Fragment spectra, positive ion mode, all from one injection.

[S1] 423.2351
423.235 ... 100 = C21H36NaO7+ (precursor), 239.125 ... 17 = C11H20NaO4+ (C10H16O3 lost), 225.110 ... 3 = C10H18NaO4+ (C11H18O3 lost), 240.232 ... 1, 240.129 ... 1, 207.099 ... 1 = C10H16NaO3+, 115.075 ... 1, 379.245 ... 1 = C20H36NaO5+ (CO2 lost), 113.060 ... 1, 101.060 ... 1
What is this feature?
Putatively Bonactin (C21H36O7, [M+Na]+): CCC(O)CC1CCC(C(C)C(=O)OC(C)CC2CCC(C(C)C(=O)O)O2)O1. Belongs to Organic acids and derivatives / Carboxylic acids and derivatives. RT = 340 s

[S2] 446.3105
181.122 ... 100 = C11H17O2+, 199.133 ... 81 = C11H19O3+, 167.107 ... 36 = C10H15O2+, 185.117 ... 35 = C10H17O3+, 143.070 ... 30 = C7H11O3+, 217.144 ... 20 = C11H21O4+, 125.096 ... 19 = C8H13O+, 203.128 ... 12 = C10H19O4+, 121.101 ... 9 = C9H13+, 107.086 ... 6 = C8H11+
Identity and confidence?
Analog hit: Bonactin | CCC(O)CC1CCC(C(C)C(=O)OC(C)CC2CCC(C(C)C(=O)O)O2)O1 | [M+NH4]+ | delta +28.0313 | +C2H4. So [M+NH4]+ of C23H40O7. The scaffold is a hypothesis. RT = 341 s

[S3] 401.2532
181.122 ... 100 = C11H17O2+, 199.133 ... 43 = C11H19O3+, 125.096 ... 36 = C8H13O+, 167.107 ... 34 = C10H15O2+, 143.070 ... 30 = C7H11O3+, 185.117 ... 18 = C10H17O3+, 121.101 ... 10 = C9H13+, 107.086 ... 10 = C8H11+, 111.080 ... 9 = C7H11O+, 125.060 ... 7 = C7H9O2+
Identity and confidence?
Ion C21H37O7+, likely [M+H]+ of C21H36O7; structure open. Class: Carboxylic acids and derivatives. Estimated probability 0.98. RT = 341 s.
Candidates for C21H36O7 [M+H]+, with the chance of each: Bonactin, CCC(O)CC1CCC(C(C)C(=O)OC(C)CC2CCC(C(C)C(=O)O)O2)O1 (46%); Feigrisolide C, CCC(O)CC1CCC(O)C(C)C(=O)OC(C)CC2CCC(O2)C(C)C(=O)O1 (16%); homononactyl nonactate, CCC(CC1CCC(C(C)C(=O)O)O1)OC(=O)C(C)C1CCC(CC(C)O)O1 (11%); none of these (27%)

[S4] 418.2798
181.122 ... 100 = C11H17O2+, 199.133 ... 84 = C11H19O3+, 167.107 ... 34 = C10H15O2+, 185.117 ... 34 = C10H17O3+, 143.070 ... 29 = C7H11O3+, 125.096 ... 21 = C8H13O+, 217.143 ... 18 = C11H21O4+, 121.101 ... 9 = C9H13+, 203.128 ... 9 = C10H19O4+, 182.126 ... 8
Best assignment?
Ion C21H40NO7+, likely [M+NH4]+ of C21H36O7; structure open. Class: Carboxylic acids and derivatives. Estimated probability 0.98. RT = 341 s.
Candidates for C21H36O7 [M+NH4]+, with the chance of each: Bonactin, CCC(O)CC1CCC(C(C)C(=O)OC(C)CC2CCC(C(C)C(=O)O)O2)O1 (24%); homononactyl nonactate, CCC(CC1CCC(C(C)C(=O)O)O1)OC(=O)C(C)C1CCC(CC(C)O)O1 (8%); Feigrisolide C, CCC(O)CC1CCC(O)C(C)C(=O)OC(C)CC2CCC(O2)C(C)C(=O)O1 (7%); none of these (61%)

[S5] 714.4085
129.102 ... 100 = C6H13N2O+, 309.254 ... 66 = C18H33N2O2+, 100.076 ... 40 = C5H10NO+, 142.086 ... 32 = C7H12NO2+, 155.082 ... 30 = C7H11N2O2+, 346.140 ... 25 = C17H20N3O5+, 291.243 ... 18 = C18H31N2O+, 219.076 ... 16 = C11H11N2O3+, 406.161 ... 16 = C19H24N3O7+, 327.265 ... 12 = C18H35N2O3+
Which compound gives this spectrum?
Ion C37H56N5O9+, likely [M+H]+ of C37H55N5O9; structure open. Class: Carboxylic acids and derivatives. Estimated probability 0.93. RT = 457 s.
Candidates for C37H55N5O9 [M+H]+, with the chance of each: Amamistatins B, CCCCCCCC(OC(=O)C(CCCCNC=O)NC(=O)c1nc(-c2cc(OC)ccc2O)oc1C)C(C)(C)C(=O)NC1CCCCN=C1O (9%); CCCCCCCC(OC(=O)C(CCCCN(O)C(C)=O)NC(=O)c1nc(-c2ccccc2O)oc1C)C(C)(C)C(=O)NC1CCCCNC1=O (in silico) (5%); none of these (86%)

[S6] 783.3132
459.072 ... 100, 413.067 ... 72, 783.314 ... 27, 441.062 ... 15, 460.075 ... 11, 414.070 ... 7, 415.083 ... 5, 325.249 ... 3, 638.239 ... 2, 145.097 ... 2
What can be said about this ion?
No confident match or formula. RT = 461 s

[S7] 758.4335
100.076 ... 100 = C5H10NO+, 145.097 ... 71 = C6H13N2O2+, 346.140 ... 69 = C17H20N3O5+, 339.264 ... 60 = C19H35N2O3+, 156.102 ... 56 = C8H14NO2+, 219.077 ... 24 = C11H11N2O3+, 171.076 ... 24 = C7H11N2O3+, 220.061 ... 24 = C11H10NO4+, 420.177 ... 22 = C20H26N3O7+, 364.151 ... 11 = C17H22N3O6+
Best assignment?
Ion C39H60N5O10+, likely [M+H]+ of C39H59N5O10; structure open. Class: Carboxylic acids and derivatives. Estimated probability 0.97. RT = 471 s.
Candidates for C39H59N5O10 [M+H]+, with the chance of each: CCCCCCCCCC(OC(=O)C(CCCCN(O)C(=O)CC)NC(=O)c1nc(-c2ccccc2O)oc1C)C(C)C(=O)NC1CCCCN(O)C1=O (in silico) (18%); none of these (82%)

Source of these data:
Organism: Streptomyces sp.
Mass spectrometer: Q Exactive
Study design: Culture extracts of about 100 Streptomyces strains grown on ISP-2 agar medium were profiled by untargeted LC-MS/MS to expand public MS/MS data on actinomycete natural products. The design is a survey of many strains, with no treatment comparison.
Preparation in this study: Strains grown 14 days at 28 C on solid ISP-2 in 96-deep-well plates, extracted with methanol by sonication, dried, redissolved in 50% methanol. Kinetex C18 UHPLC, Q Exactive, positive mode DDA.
Extract: methanol
Medium: ISP-2 agar
Method: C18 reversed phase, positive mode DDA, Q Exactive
Material: culture extract
Time: 14 days
Study: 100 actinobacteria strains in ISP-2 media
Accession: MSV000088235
